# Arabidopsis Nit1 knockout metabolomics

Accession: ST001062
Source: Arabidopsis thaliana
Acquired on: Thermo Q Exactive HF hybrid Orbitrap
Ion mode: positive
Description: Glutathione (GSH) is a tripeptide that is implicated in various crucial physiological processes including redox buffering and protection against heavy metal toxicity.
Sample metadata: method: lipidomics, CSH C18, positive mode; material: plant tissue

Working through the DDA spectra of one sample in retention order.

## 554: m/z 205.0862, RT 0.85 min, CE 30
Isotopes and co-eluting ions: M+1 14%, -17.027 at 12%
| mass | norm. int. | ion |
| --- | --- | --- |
| 149.024 | 100.0 | C8H5O3+ (C4H8 lost) |
Interpretation: Ion formula C12H13O3+; adduct and structure open. Possibly formed in the source. Confidence 0.96.

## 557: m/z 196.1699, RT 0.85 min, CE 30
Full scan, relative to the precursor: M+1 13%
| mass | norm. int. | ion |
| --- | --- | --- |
| 196.170 | 100.0 | precursor |
| 84.045 | 0.8 | C4H6NO+ |
| 81.070 | 0.7 | C6H9+ |
| 95.086 | 0.7 | C7H11+ |
Interpretation: Ion formula C12H22NO+; adduct and structure open. Confidence 1.00.

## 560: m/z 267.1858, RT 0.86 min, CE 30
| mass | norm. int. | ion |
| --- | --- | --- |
| 267.186 | 100.0 | precursor |
| 183.092 | 48.6 | C12H11N2+ (C6H12 lost) |
| 166.065 | 10.5 | C12H8N+ |
| 225.128 | 5.0 |  |
Interpretation: Likely formula C18H22N2 ([M+H]+, ion C18H23N2+). Confidence 0.77.
Possible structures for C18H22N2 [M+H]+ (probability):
  0.13 CC(C)CC(C)N=C1C=CC(=Nc2ccccc2)C=C1
  0.87 something else

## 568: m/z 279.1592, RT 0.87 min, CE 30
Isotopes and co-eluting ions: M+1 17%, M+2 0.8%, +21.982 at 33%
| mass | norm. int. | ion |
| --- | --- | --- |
| 149.023 | 100.0 | C8H5O3+ |
| 223.076 | 5.5 |  |
Interpretation: Likely formula C16H22O4 ([M+H]+, ion C16H23O4+). Likely class: Benzene and substituted derivatives. Confidence 0.92.
Possible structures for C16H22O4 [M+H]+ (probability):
  0.49 Dibutyl phthalate, CCCCOC(=O)c1ccccc1C(=O)OCCCC
  0.03 Diisobutyl phthalate, CC(C)COC(=O)c1ccccc1C(=O)OCC(C)C
  0.48 something else

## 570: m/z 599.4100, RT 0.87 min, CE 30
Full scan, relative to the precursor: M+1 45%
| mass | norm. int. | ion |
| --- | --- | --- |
| 599.410 | 100.0 | precursor |
| 507.346 | 60.9 | C33H47O4+ (C7H8 lost) |
| 221.154 | 29.0 | C14H21O2+ |
| 121.102 | 23.4 | C9H13+ |
| 233.154 | 21.4 | C15H21O2+ |
| 165.091 | 19.8 | C10H13O2+ |
| 157.102 | 17.0 | C12H13+ |
| 119.085 | 15.3 | C9H11+ |
| 107.086 | 15.2 | C8H11+ |
| 171.117 | 11.9 | C13H15+ |
| 133.102 | 11.8 | C10H13+ |
| 183.117 | 7.8 | C14H15+ |
| 167.107 | 7.4 | C10H15O2+ |
| 143.086 | 7.4 | C11H11+ |
| 169.102 | 7.4 | C13H13+ |
| 125.096 | 7.1 | C8H13O+ |
| 209.133 | 7.1 | C16H17+ |
| 145.102 | 6.9 | C11H13+ |
| 81.070 | 6.8 | C6H9+ |
| 95.085 | 6.6 | C7H11+ |
| 93.070 | 6.5 | C7H9+ |
| 219.154 | 6.2 |  |
Interpretation: Ion formula C40H55O4+; adduct and structure open. Likely class: Prenol lipids. Confidence 0.99.

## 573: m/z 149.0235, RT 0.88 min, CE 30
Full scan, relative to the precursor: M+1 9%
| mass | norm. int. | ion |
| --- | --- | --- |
| 149.023 | 100.0 | precursor |
| 121.028 | 22.4 | C7H5O2+ (CO lost) |
| 121.039 | 4.8 |  |
| 93.034 | 1.5 | C6H5O+ (C2O2 lost) |
| 111.044 | 1.1 |  |
Interpretation: Ion formula C8H5O3+; adduct and structure open. Confidence 1.00.

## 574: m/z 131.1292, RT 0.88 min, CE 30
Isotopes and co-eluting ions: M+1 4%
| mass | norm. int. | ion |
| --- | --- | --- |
| 72.081 | 100.0 | C4H10N+ (CH5N3 lost) |
| 114.103 | 24.9 | C5H12N3+ (NH3 lost) |
| 131.129 | 15.2 | precursor |
| 89.116 | 9.7 |  |
Interpretation: C5H14N4, seen as [M+H]+; assigned to Agmatine, N=C(N)NCCCCN. Likely class: Organonitrogen compounds. Confidence 0.91.
Possible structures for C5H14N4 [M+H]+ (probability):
  0.91 Agmatine, N=C(N)NCCCCN
  0.09 something else

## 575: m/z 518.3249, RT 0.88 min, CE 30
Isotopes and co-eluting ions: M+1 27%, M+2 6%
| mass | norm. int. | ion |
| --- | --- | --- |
| 184.074 | 100.0 | C5H15NO4P+ |
| 104.107 | 43.7 | C5H14NO+ |
| 518.324 | 22.9 | precursor |
| 86.096 | 12.4 | C5H12N+ |
| 500.312 | 5.4 |  |
| 125.000 | 4.9 | C2H6O4P+ |
Interpretation: Lipid: LPC 18:3 (C26H48NO7P, [M+H]+).

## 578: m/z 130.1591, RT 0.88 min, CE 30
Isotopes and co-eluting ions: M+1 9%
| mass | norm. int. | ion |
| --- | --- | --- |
| 130.159 | 100.0 | precursor |
| 88.112 | 50.4 | C5H14N+ (C3H6 lost) |
| 74.096 | 9.0 | C4H12N+ (C4H8 lost) |
| 84.044 | 5.3 |  |
Interpretation: Ion formula C8H20N+; adduct and structure open. Likely class: Organonitrogen compounds. Confidence 1.00.

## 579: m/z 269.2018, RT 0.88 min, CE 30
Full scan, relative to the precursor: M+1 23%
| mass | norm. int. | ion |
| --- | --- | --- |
| 184.100 | 100.0 | C12H12N2+• |
| 185.108 | 43.6 | C12H13N2+ (C6H12 lost) |
| 269.201 | 30.6 | precursor |
| 212.126 | 5.4 |  |
Interpretation: C18H24N2, seen as [M+H]+; assigned to 6PPD, CC(C)CC(C)Nc1ccc(Nc2ccccc2)cc1. Likely class: Organonitrogen compounds. Confidence 0.96.
Possible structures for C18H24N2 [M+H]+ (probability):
  0.96 6PPD, CC(C)CC(C)Nc1ccc(Nc2ccccc2)cc1
  0.04 something else

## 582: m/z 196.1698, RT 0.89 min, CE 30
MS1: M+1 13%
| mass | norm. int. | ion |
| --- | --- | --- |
| 196.170 | 100.0 | precursor |
| 84.044 | 0.8 | C4H6NO+ |
| 95.086 | 0.7 | C7H11+ |
Interpretation: Ion formula C12H22NO+; adduct and structure open. Confidence 0.99.

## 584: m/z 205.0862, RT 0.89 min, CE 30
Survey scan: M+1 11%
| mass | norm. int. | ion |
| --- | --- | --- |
| 149.024 | 100.0 | C8H5O3+ (C4H8 lost) |
Interpretation: Ion formula C12H13O3+; adduct and structure open. Possibly formed in the source. Confidence 0.96.

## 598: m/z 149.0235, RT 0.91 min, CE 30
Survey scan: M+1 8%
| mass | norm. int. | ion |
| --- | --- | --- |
| 149.024 | 100.0 | precursor |
| 121.029 | 23.0 | C7H5O2+ (CO lost) |
| 121.040 | 5.1 |  |
| 93.033 | 1.5 | C6H5O+ (C2O2 lost) |
| 111.045 | 1.1 |  |
Interpretation: Ion formula C8H5O3+; adduct and structure open. Confidence 1.00.

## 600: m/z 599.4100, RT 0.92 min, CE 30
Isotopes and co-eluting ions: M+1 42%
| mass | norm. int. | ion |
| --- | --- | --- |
| 599.411 | 100.0 | precursor |
| 507.347 | 34.9 | C33H47O4+ (C7H8 lost) |
| 221.154 | 32.2 | C14H21O2+ |
| 121.101 | 22.3 | C9H13+ |
| 233.154 | 16.4 | C15H21O2+ |
| 165.090 | 14.7 | C10H13O2+ |
| 167.106 | 7.2 | C10H15O2+ |
| 173.133 | 6.9 | C13H17+ |
| 145.101 | 6.9 | C11H13+ |
| 171.117 | 6.8 | C13H15+ |
| 151.075 | 6.5 | C9H11O2+ |
| 109.101 | 6.4 | C8H13+ |
| 281.191 | 5.8 | C20H25O+ |
| 195.117 | 5.7 | C15H15+ |
| 157.102 | 5.5 | C12H13+ |
| 133.101 | 5.5 | C10H13+ |
| 183.117 | 5.3 | C14H15+ |
| 107.086 | 5.2 | C8H11+ |
| 119.085 | 5.2 | C9H11+ |
| 185.131 | 5.2 |  |
| 209.133 | 5.2 | C16H17+ |
| 97.065 | 4.9 | C6H9O+ |
Interpretation: Ion formula C40H55O4+; adduct and structure open. Likely class: Prenol lipids. Confidence 0.99.

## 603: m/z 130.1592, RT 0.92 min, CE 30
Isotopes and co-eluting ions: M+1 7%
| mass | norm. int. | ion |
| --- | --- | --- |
| 130.159 | 100.0 | precursor |
| 88.112 | 50.3 | C5H14N+ (C3H6 lost) |
| 74.097 | 9.7 | C4H12N+ (C4H8 lost) |
| 84.044 | 6.2 |  |
Interpretation: Ion formula C8H20N+; adduct and structure open. Likely class: Organonitrogen compounds. Confidence 1.00.

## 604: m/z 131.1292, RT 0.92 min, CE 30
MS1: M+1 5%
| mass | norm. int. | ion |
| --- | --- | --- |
| 72.081 | 100.0 | C4H10N+ (CH5N3 lost) |
| 114.103 | 30.5 | C5H12N3+ (NH3 lost) |
| 131.129 | 15.5 | precursor |
| 89.115 | 6.2 |  |
| 97.076 | 5.0 |  |
| 88.112 | 4.4 |  |
Interpretation: C5H14N4, seen as [M+H]+; assigned to Agmatine, N=C(N)NCCCCN. Likely class: Organonitrogen compounds. Confidence 0.92.
Possible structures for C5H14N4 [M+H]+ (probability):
  0.92 Agmatine, N=C(N)NCCCCN
  0.08 something else

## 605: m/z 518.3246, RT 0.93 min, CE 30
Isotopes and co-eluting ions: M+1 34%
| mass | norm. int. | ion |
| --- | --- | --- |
| 184.074 | 100.0 | C5H15NO4P+ |
| 104.107 | 76.9 | C5H14NO+ |
| 518.325 | 33.0 | precursor |
| 86.096 | 15.4 | C5H12N+ |
| 500.315 | 8.1 | C26H47NO6P+ (H2O lost) |
| 125.000 | 5.1 | C2H6O4P+ |
Interpretation: lysophosphatidylcholine; LPC 18:3; C26H48NO7P; [M+H]+.

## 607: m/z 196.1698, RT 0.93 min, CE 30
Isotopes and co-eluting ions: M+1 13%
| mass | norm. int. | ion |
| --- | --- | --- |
| 196.170 | 100.0 | precursor |
| 84.044 | 0.7 | C4H6NO+ |
| 95.086 | 0.7 | C7H11+ |
| 81.070 | 0.6 | C6H9+ |
Interpretation: Ion formula C12H22NO+; adduct and structure open. Confidence 1.00.

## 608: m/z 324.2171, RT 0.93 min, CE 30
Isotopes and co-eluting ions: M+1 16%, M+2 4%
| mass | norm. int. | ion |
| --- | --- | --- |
| 149.024 | 100.0 | C8H5O3+ |
| 215.883 | 31.3 |  |
| 85.065 | 19.8 | C5H9O+ |
| 205.086 | 8.9 |  |
| 245.144 | 7.1 |  |
| 271.206 | 6.8 |  |
| 184.104 | 6.2 |  |
Interpretation: Ion formula C18H30NO4+; adduct and structure open. Likely class: Benzene and substituted derivatives. Confidence 0.99.

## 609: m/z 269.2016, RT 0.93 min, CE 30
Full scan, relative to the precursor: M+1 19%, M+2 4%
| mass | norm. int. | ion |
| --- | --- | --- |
| 184.100 | 100.0 | C12H12N2+• |
| 185.108 | 39.7 | C12H13N2+ (C6H12 lost) |
| 269.200 | 26.8 | precursor |
| 212.127 | 6.0 |  |
| 85.065 | 5.3 |  |
Interpretation: C18H24N2, seen as [M+H]+; assigned to 6PPD, CC(C)CC(C)Nc1ccc(Nc2ccccc2)cc1. Likely class: Organonitrogen compounds. Confidence 0.96.
Possible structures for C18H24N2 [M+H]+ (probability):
  0.96 6PPD, CC(C)CC(C)Nc1ccc(Nc2ccccc2)cc1
  0.04 something else
